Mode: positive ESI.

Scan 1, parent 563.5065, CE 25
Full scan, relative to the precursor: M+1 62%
(81.0707,14) [C6H9+]  (83.0864,12) [C6H11+]  (85.1020,7) [C6H13+]  (93.0706,2) [C7H9+]  (95.0863,19) [C7H11+]  (97.1020,10) [C7H13+]  (107.0863,2) [C8H11+]  (109.1019,10) [C8H13+]  (111.1175,5) [C8H15+]  (121.1017,7)  (123.1174,6) [C9H15+]  (125.1329,2) [C9H17+]  (135.1173,7) [C10H15+]  (137.1330,4) [C10H17+]  (149.1328,3) [C11H17+]  (151.1487,3) [C11H19+]  (225.2224,4) [C15H29O+]  (233.2271,2)  (239.2375,4)  (251.2385,4) [C17H31O+]  (265.2529,3)  (563.5049,100) [C36H67O4+ (precursor)]
Ion C36H67O4+, likely [M+H-H2O]+ of C36H68O5; structure open. Class: Glycerolipids. It comes off at 1018 s.

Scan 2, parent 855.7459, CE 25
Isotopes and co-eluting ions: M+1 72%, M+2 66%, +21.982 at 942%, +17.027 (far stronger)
(81.0709,14) [C6H9+]  (83.0865,7) [C6H11+]  (95.0862,16) [C7H11+]  (97.1021,6) [C7H13+]  (109.1021,9) [C8H13+]  (121.1021,7)  (123.1176,6) [C9H15+]  (135.1176,7) [C10H15+]  (149.1332,5) [C11H17+]  (163.1490,4) [C12H19+]  (261.2225,14) [C18H29O+]  (313.2753,13) [C19H37O3+]  (339.2914,4) [C21H39O3+]  (525.4692,14) [C36H61O2+]  (543.4796,14) [C36H63O3+]  (573.4907,11) [C37H65O4+]  (575.5058,9)  (577.5217,10) [C37H69O4+]  (599.5063,60) [C39H67O4+]  (601.5216,6)  (837.7369,9) [C55H97O5+ (loss of H2O)]  (855.7471,100) [C55H99O6+ (precursor)]
Ion C55H99O6+, likely [M+H]+ of C55H98O6; structure open. Class: Glycerolipids. It comes off at 991 s.

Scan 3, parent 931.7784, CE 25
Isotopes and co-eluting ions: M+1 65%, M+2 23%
(81.0708,1) [C6H9+]  (91.0551,1) [C7H7+]  (95.0863,1) [C7H11+]  (109.1020,1) [C8H13+]  (232.9315,1)  (232.9604,1)  (239.2388,1) [C16H31O+]  (355.2625,1) [C22H36NaO2+]  (577.5206,4) [C35H70NaO4+]  (580.5317,1)  (599.5037,6) [C37H68NaO4+]  (625.5187,1)  (627.5367,2) [C39H72NaO4+]  (649.5192,5)  (653.5524,2) [C41H74NaO4+]  (675.5356,7) [C43H72NaO4+]  (931.7752,100) [C59H104NaO6+ (precursor)]
Ion C59H104NaO6+, likely [M+Na]+ of C59H104O6; structure open. Class: Glycerolipids. It comes off at 1016 s.

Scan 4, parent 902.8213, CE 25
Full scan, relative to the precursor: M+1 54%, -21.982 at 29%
(85.1021,6) [C6H13+]  (102.1286,100)  (575.4981,2)  (603.5369,8)
The ion is C57H108NO6+. Class: Glycerolipids. It comes off at 963 s.

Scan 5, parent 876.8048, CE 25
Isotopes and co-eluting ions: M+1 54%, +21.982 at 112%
(81.0708,6) [C6H9+]  (83.0867,5) [C6H11+]  (85.1021,5) [C6H13+]  (95.0865,10) [C7H11+]  (97.1022,5) [C7H13+]  (102.1287,73)  (109.1024,6) [C8H13+]  (121.1020,4)  (123.1177,3)  (135.1177,5) [C10H15+]  (149.1335,3)  (239.2381,3)  (265.2539,9) [C18H33O+]  (313.2764,3)  (574.4839,3)  (575.5084,8) [C37H67O4+]  (576.5109,5)  (577.5223,100) [C37H69O4+]  (578.5240,3)  (579.5363,11)  (602.5270,4)  (603.5373,63)
The ion is C55H106NO6+. Class: Glycerolipids. It comes off at 961 s.

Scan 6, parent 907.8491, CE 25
(81.0708,29) [C6H9+]  (83.0865,26) [C6H11+]  (95.0864,38) [C7H11+]  (97.1020,24) [C7H13+]  (100.8610,13)  (109.1020,26) [C8H13+]  (121.1019,14)  (135.1175,14) [C10H15+]  (265.2538,14) [C18H33O+]  (577.5211,18) [C32H69N2O6+]  (578.5245,64)  (579.5280,92)  (580.5311,48)  (603.5367,24) [C34H71N2O6+]  (605.5502,41) [C34H73N2O6+]  (606.5552,83)  (607.5600,100)  (608.5636,68)  (625.5195,40) [C36H69N2O6+]  (632.5720,46)  (633.5756,88) [C40H75NO4+•]  (634.5790,63)
The ion is C56H111N2O6+. This ion alone may not settle the call. It comes off at 1037 s.

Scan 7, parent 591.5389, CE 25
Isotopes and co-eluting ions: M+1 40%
(79.0552,1) [C6H7+]  (81.0708,13) [C6H9+]  (83.0864,12) [C6H11+]  (85.1021,7) [C6H13+]  (93.0706,2) [C7H9+]  (95.0864,18) [C7H11+]  (97.1020,11) [C7H13+]  (107.0863,2) [C8H11+]  (109.1019,10) [C8H13+]  (111.1177,5) [C8H15+]  (121.1020,6)  (123.1175,5) [C9H15+]  (135.1173,5) [C10H15+]  (137.1333,3) [C10H17+]  (149.1328,3) [C11H17+]  (151.1487,2) [C11H19+]  (165.1650,2) [C12H21+]  (247.2428,2)  (253.2538,5) [C17H33O+]  (265.2535,7)  (279.2698,1) [C19H35O+]  (591.5373,100) [C38H71O4+ (precursor)]
The ion is C38H71O4+. Class: Glycerolipids. It comes off at 1035 s.

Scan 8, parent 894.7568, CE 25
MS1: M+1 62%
(79.0552,6) [C6H7+]  (81.0708,16) [C6H9+]  (83.0864,9) [C6H11+]  (91.0550,8) [C7H7+]  (93.0707,8) [C7H9+]  (95.0864,17) [C7H11+]  (97.1019,6) [C7H13+]  (109.1020,9) [C8H13+]  (119.0863,6) [C9H11+]  (121.1019,10)  (123.1175,6) [C9H15+]  (131.0863,7) [C10H11+]  (135.1174,7) [C10H15+]  (237.2222,6)  (239.2380,6) [C16H31O+]  (293.2272,6)  (311.2391,6) [C22H31O+]  (313.2745,9)  (549.4896,100)  (575.5067,6) [C37H67O4+]  (621.4901,24)  (623.5060,20)
Level 3: TG 54:7 | C57H96O6 | [M+NH4]+. It comes off at 970 s.

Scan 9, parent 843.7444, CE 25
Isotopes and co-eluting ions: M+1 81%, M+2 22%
(81.0708,1) [C6H9+]  (83.0864,1) [C6H11+]  (85.1021,1) [C6H13+]  (95.0864,1) [C7H11+]  (97.1020,1) [C7H13+]  (109.1021,1) [C8H13+]  (210.9254,1)  (239.2381,1) [C16H31O+]  (537.4901,1)  (551.5073,4)  (559.4721,1)  (565.5209,8) [C34H70NaO4+]  (573.4883,4) [C35H66NaO4+]  (579.5410,1) [C37H71O4+]  (587.5036,11) [C36H68NaO4+]  (601.5192,1)  (843.7440,100) [C52H100NaO6+ (precursor)]
Ion C52H100NaO6+, likely [M+Na]+ of C52H100O6; structure open. Class: Glycerolipids. It comes off at 1036 s.

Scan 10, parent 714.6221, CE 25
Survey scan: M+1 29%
(81.0708,4) [C6H9+]  (95.0866,5) [C7H11+]  (97.1018,3)  (109.1021,5) [C8H13+]  (121.1019,3)  (123.1176,3)  (135.1175,9) [C10H15+]  (147.1175,14) [C11H15+]  (149.1331,5) [C11H17+]  (161.1334,13) [C12H17+]  (175.1491,7) [C13H19+]  (189.1649,4) [C14H21+]  (203.1808,4) [C15H23+]  (215.1803,5) [C16H23+]  (229.1960,3)  (233.2278,4) [C17H29+]  (243.2117,7)  (257.2268,3)  (259.2426,4)  (273.2591,3)  (287.2724,4)  (369.3530,100)
[M+NH4]+ of CE 22:6, C49H76O2 (rule-based lipid annotation). It comes off at 996 s.

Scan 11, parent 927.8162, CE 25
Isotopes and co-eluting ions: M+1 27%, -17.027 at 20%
(81.0708,65) [C6H9+]  (83.0865,28) [C6H11+]  (91.0551,22) [C7H7+]  (93.0708,24) [C7H9+]  (95.0864,70) [C7H11+]  (109.1020,33) [C8H13+]  (119.0863,22) [C9H11+]  (121.1019,30)  (123.1176,20) [C9H15+]  (133.1020,21) [C10H13+]  (316.2734,21)  (575.5041,20) [C32H67N2O6+]  (576.5090,71)  (577.5124,100) [C36H67NO4+•]  (578.5161,51)  (627.5307,37)  (628.5382,48)  (629.5452,46) [C40H71NO4+•]  (630.5491,31) [C40H72NO4+]  (652.5416,35) [C38H72N2O6+•]  (653.5447,60) [C42H71NO4+•]  (654.5494,46) [C42H72NO4+]
The ion is C58H107N2O6+. This ion alone may not settle the call. It comes off at 999 s.

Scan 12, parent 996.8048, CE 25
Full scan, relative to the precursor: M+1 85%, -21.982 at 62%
(79.0552,29) [C6H7+]  (81.0707,37) [C6H9+]  (91.0551,43) [C7H7+]  (93.0708,32) [C7H9+]  (95.0865,39) [C7H11+]  (105.0708,28) [C8H9+]  (107.0863,19) [C8H11+]  (109.1020,25) [C8H13+]  (117.0706,28) [C9H9+]  (119.0863,34) [C9H11+]  (121.1020,19)  (131.0862,37) [C10H11+]  (133.1020,26) [C10H13+]  (145.1018,28) [C11H13+]  (159.1174,26) [C12H15+]  (171.1177,24) [C13H15+]  (173.1335,19) [C13H17+]  (313.2750,50)  (623.5064,87) [C41H67O4+]  (651.5383,100) [C43H71O4+]  (723.5366,33)  (876.7165,21) [C56H94NO6+ (loss of C9H12)]
The ion is C65H106NO6+. Class: Glycerolipids. It comes off at 972 s.

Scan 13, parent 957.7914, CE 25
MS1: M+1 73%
(81.0706,1) [C6H9+]  (83.0864,1) [C6H11+]  (93.0709,1) [C7H9+]  (95.0863,1) [C7H11+]  (97.1020,1) [C7H13+]  (102.1286,1)  (109.1018,1) [C8H13+]  (121.1023,1)  (135.1179,1) [C10H15+]  (265.2533,1) [C16H34NaO+]  (355.2617,1)  (577.5209,1) [C35H70NaO4+]  (599.5024,1)  (603.5357,3) [C37H72NaO4+]  (605.5466,1)  (606.5468,1)  (625.5194,4) [C39H70NaO4+]  (653.5535,4)  (675.5354,10) [C43H72NaO4+]  (677.5522,1) [C43H74NaO4+]  (701.5525,2) [C45H74NaO4+]  (957.7905,100) [C61H106NaO6+ (precursor)]
Ion C61H106NaO6+, likely [M+Na]+ of C61H106O6; structure open. Class: Glycerolipids. It comes off at 1017 s.

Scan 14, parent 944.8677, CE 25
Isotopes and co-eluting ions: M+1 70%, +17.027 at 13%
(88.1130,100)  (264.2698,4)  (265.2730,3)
The ion is C60H114NO6+. Class: Glycerolipids. It comes off at 1014 s.

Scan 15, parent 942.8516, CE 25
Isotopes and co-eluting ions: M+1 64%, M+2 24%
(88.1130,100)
The ion is C60H112NO6+. It comes off at 994 s.

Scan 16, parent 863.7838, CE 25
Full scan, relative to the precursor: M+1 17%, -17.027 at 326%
(81.0708,40) [C6H9+]  (83.0864,22) [C6H11+]  (95.0865,44) [C7H11+]  (96.0898,18)  (109.1020,25) [C8H13+]  (121.1021,18)  (562.4927,38)  (563.4983,74)  (564.5056,96) [C35H66NO4+]  (565.5121,100)  (566.5146,64)  (576.5082,50)  (577.5125,88) [C36H67NO4+•]  (578.5157,61)  (588.5098,42)  (589.5127,83) [C37H67NO4+•]  (590.5173,66) [C37H68NO4+]  (591.5299,23)  (592.5309,17)  (602.5252,18)  (603.5291,42) [C38H69NO4+•]  (604.5320,32)
The ion is C53H103N2O6+. This ion alone may not settle the call. It comes off at 1000 s.

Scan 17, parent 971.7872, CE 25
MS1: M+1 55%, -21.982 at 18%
(79.0551,28)  (81.0707,54)  (91.0551,39) [C7H7+]  (93.0707,42) [C7H9+]  (95.0863,47) [C7H11+]  (105.0707,27) [C8H9+]  (107.0863,25) [C8H11+]  (109.1020,25) [C8H13+]  (117.0707,18) [C9H9+]  (119.0863,25) [C9H11+]  (121.1018,29)  (131.0861,30) [C10H11+]  (133.1019,22) [C10H13+]  (145.1018,19) [C11H13+]  (147.1176,15) [C11H15+]  (159.1176,17) [C12H15+]  (624.5095,43)  (625.5168,100)  (626.5220,95) [C43H66N2O+•]  (647.5063,15)  (648.5110,20)  (674.5223,16) [C44H68NO4+]
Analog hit: TG 58:11 | [M+NH4]+ | delta +29.0265 | +CH3N. (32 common, 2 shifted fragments) Formula C62H99NO6, [M+NH4]+. The link is tentative. It comes off at 956 s.

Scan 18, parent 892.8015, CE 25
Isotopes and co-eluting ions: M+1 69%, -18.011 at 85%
(81.0709,18) [C6H9+]  (83.0866,15) [C6H11+]  (95.0865,24) [C7H11+]  (97.1021,11) [C7H13+]  (109.1021,18) [C8H13+]  (121.1020,11)  (123.1176,10) [C9H15+]  (245.2276,11) [C18H29+]  (263.2380,13)  (313.2748,13)  (339.2910,11) [C21H39O3+]  (451.3798,10)  (467.3755,11) [C28H51O5+]  (477.3961,10) [C30H53O4+]  (493.3910,9) [C30H53O5+]  (547.4749,11) [C35H63O4+]  (575.5060,40) [C37H67O4+]  (577.5216,100) [C37H69O4+]  (593.5170,47) [C37H69O5+]  (601.5220,39)  (619.5352,46) [C39H71O5+]  (824.6862,21)
The ion is C55H106NO7+. Class: Glycerolipids. It comes off at 963 s.

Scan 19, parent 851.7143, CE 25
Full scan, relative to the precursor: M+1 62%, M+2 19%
(81.0709,1) [C6H9+]  (83.0864,1) [C6H11+]  (95.0864,1) [C7H11+]  (97.1023,1) [C7H13+]  (109.1019,1) [C8H13+]  (121.1019,1)  (135.1178,1) [C10H15+]  (212.9171,1)  (237.2221,1)  (547.4744,3) [C33H64NaO4+]  (549.4891,1) [C33H66NaO4+]  (552.5087,1)  (569.4562,5)  (571.4709,2)  (573.4911,1)  (575.5056,6) [C35H68NaO4+]  (577.5184,1)  (578.5220,2)  (595.4719,2)  (597.4881,10) [C37H66NaO4+]  (623.5071,1) [C39H68NaO4+]  (851.7126,100) [C53H96NaO6+ (precursor)]
Ion C53H96NaO6+, likely [M+Na]+ of C53H96O6; structure open. Class: Glycerolipids. It comes off at 986 s.

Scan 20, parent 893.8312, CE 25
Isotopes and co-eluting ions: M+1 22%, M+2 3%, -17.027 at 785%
(81.0708,15) [C6H9+]  (83.0865,14) [C6H11+]  (95.0864,18) [C7H11+]  (97.1021,11) [C7H13+]  (109.1019,13) [C8H13+]  (121.1018,8)  (135.1174,8) [C10H15+]  (265.2536,9)  (266.2573,9)  (578.5243,18)  (579.5275,28)  (580.5302,17)  (591.5352,18) [C33H71N2O6+]  (592.5403,63)  (593.5438,100)  (594.5470,63)  (604.5402,23)  (605.5441,44) [C38H71NO4+•]  (606.5481,32)  (618.5571,16)  (619.5598,27) [C39H73NO4+•]  (620.5632,22)
The ion is C55H109N2O6+. This ion alone may not settle the call. It comes off at 1033 s.

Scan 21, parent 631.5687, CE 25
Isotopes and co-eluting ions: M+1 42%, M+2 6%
(79.0551,2) [C6H7+]  (81.0708,14) [C6H9+]  (83.0865,13) [C6H11+]  (85.1021,2) [C6H13+]  (93.0708,3) [C7H9+]  (95.0864,17) [C7H11+]  (97.1021,12) [C7H13+]  (107.0864,3) [C8H11+]  (109.1020,11) [C8H13+]  (111.1177,6) [C8H15+]  (121.1020,9)  (123.1176,5) [C9H15+]  (135.1175,9) [C10H15+]  (137.1332,3) [C10H17+]  (149.1332,5) [C11H17+]  (151.1485,2) [C11H19+]  (163.1487,2) [C12H19+]  (247.2430,3)  (265.2535,7)  (275.2750,2) [C20H35+]  (293.2850,8)  (631.5685,100) [C41H75O4+ (precursor)]
The ion is C41H75O4+. Class: Glycerolipids. It comes off at 1039 s.

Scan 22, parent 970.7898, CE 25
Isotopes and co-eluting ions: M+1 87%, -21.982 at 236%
(79.0552,22) [C6H7+]  (81.0708,36) [C6H9+]  (91.0552,35) [C7H7+]  (93.0708,25) [C7H9+]  (95.0864,37) [C7H11+]  (105.0708,22) [C8H9+]  (107.0864,18) [C8H11+]  (109.1020,20) [C8H13+]  (117.0706,17) [C9H9+]  (119.0864,28) [C9H11+]  (121.1020,22)  (131.0862,26) [C10H11+]  (133.1020,23) [C10H13+]  (135.1175,16) [C10H15+]  (145.1019,18) [C11H13+]  (159.1176,16) [C12H15+]  (201.1645,15) [C15H21+]  (337.2750,17)  (623.5062,41) [C41H67O4+]  (625.5221,100) [C41H69O4+]  (649.5225,27) [C43H69O4+]  (697.5228,17) [C47H69O4+]
Ion C63H104NO6+, likely [M+NH4]+ of C63H100O6; structure open. Class: Glycerolipids. It comes off at 963 s.

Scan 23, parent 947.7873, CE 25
(79.0551,57) [C6H7+]  (81.0708,100) [C6H9+]  (91.0551,72) [C7H7+]  (93.0707,61) [C7H9+]  (95.0864,95) [C7H11+]  (105.0707,45) [C8H9+]  (107.0863,45) [C8H11+]  (109.1019,48) [C8H13+]  (117.0707,39) [C9H9+]  (119.0862,54) [C9H11+]  (121.1019,57)  (131.0862,51) [C10H11+]  (133.1019,51) [C10H13+]  (135.1174,39) [C10H15+]  (203.1803,44) [C15H23+]  (314.2801,38)  (574.4910,38) [C39H62N2O+•]  (600.5079,54) [C41H64N2O+•]  (601.5118,40)  (624.5082,51)  (625.5158,79)  (626.5199,69) [C40H68NO4+]
Formula only (level 4): C60H99NO6, [M+NH4]+. It comes off at 965 s.

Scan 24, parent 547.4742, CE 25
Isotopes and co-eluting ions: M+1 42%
(79.0553,3) [C6H7+]  (81.0709,18) [C6H9+]  (83.0865,11) [C6H11+]  (85.1022,4) [C6H13+]  (93.0708,4) [C7H9+]  (95.0865,20) [C7H11+]  (97.1021,8) [C7H13+]  (107.0863,3) [C8H11+]  (109.1020,11) [C8H13+]  (111.1177,4) [C8H15+]  (121.1020,11)  (123.1176,9) [C9H15+]  (135.1176,10) [C10H15+]  (137.1332,5) [C10H17+]  (149.1333,4) [C11H17+]  (163.1489,2) [C12H19+]  (211.2065,5) [C14H27O+]  (219.2116,4) [C16H27+]  (237.2225,8) [C16H29O+]  (263.2381,4) [C18H31O+]  (311.2585,2)  (547.4742,100) [C35H63O4+ (precursor)]
Best ion formula, uncertain: C35H63O4+. It comes off at 988 s.

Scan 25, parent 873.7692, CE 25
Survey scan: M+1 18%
(81.0708,42) [C6H9+]  (82.0742,14)  (83.0864,15) [C6H11+]  (93.0708,21) [C7H9+]  (95.0864,37) [C7H11+]  (96.0897,15)  (107.0866,15) [C8H11+]  (109.1019,21) [C8H13+]  (121.1021,22)  (135.1180,17) [C10H15+]  (262.2259,15)  (573.4836,22)  (574.4905,41)  (575.4987,60)  (576.5051,97) [C36H66NO4+]  (577.5127,100) [C36H67NO4+•]  (578.5160,75)  (598.4931,23)  (599.4982,56) [C38H65NO4+•]  (600.5030,54) [C38H66NO4+]  (601.5139,22) [C38H67NO4+•]  (602.5200,19) [C38H68NO4+]
The ion is C54H101N2O6+. This ion alone may not settle the call. It comes off at 975 s.

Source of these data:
Sample origin: Mus musculus
Acquired on: Thermo Q Exactive Plus Orbitrap
Treatment: high-fat diet
Material: liver
Method: positive mode, reversed phase C18
Time: 16 weeks
Genotype: LBP overexpression knock-in (LBP KI/KI)
This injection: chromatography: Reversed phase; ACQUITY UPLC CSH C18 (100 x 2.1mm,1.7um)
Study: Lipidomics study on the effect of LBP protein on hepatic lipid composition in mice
